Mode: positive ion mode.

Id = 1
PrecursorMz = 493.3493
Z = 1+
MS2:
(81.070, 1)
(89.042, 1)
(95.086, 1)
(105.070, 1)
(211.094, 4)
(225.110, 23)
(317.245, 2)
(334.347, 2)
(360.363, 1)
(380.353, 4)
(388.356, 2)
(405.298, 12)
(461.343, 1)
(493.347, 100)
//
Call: No confident match or formula. Eluted at 10.8 min.

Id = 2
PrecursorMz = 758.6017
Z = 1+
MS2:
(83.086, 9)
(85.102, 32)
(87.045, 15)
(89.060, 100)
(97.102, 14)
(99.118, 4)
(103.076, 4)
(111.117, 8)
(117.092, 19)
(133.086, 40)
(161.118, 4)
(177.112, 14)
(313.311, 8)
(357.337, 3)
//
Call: Likely formula C39H80O12 ([M+NH4]+, ion C39H84NO12+). Class: Organooxygen compounds. Eluted at 10.7 min.
Structure candidates for C39H80O12 [M+NH4]+, most likely first: CCCCCCCCCCCCOCC(C)OCC(C)OCC(C)OCC(C)OCC(C)OCCOCCOCCOCCOCCOCCO, p=8%; CCCCCCCCCCCCCCCCCOCCOCCOCCOCCOCCOCCOCCOCCOCCOCCOCCO, p=4%; not listed, p=88%
Peaks: 83.086 C6H11+; 85.102 C6H13+; 87.045 C4H7O2+; 89.060 C4H9O2+; 97.102 C7H13+; 99.118 C7H15+; 111.117 C8H15+; 117.092 C6H13O2+; 133.086 C6H13O3+; 177.112 C8H17O4+; 313.311 C20H41O2+

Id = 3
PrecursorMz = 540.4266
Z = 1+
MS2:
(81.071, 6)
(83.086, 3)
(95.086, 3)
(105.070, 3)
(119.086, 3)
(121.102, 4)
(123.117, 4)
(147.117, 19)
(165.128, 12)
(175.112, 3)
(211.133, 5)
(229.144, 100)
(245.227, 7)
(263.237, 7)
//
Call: Ion formula C31H58NO6+; adduct and structure open. Eluted at 10.7 min.
Peaks: 81.071 C6H9+; 123.117 C9H15+; 147.117 C11H15+; 165.128 C11H17O+; 211.133 C12H19O3+; 229.144 C12H21O4+; 245.227 C18H29+; 263.237 C18H31O+

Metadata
Organism: Mus musculus
Acquired on: Q Exactive
Preparation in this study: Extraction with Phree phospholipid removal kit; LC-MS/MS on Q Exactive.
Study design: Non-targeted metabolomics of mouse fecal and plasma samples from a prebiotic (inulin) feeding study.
Treatment: inulin prebiotic
Material: feces
Extract: Phree phospholipid removal kit
Study: Plasma and Fecal Samples
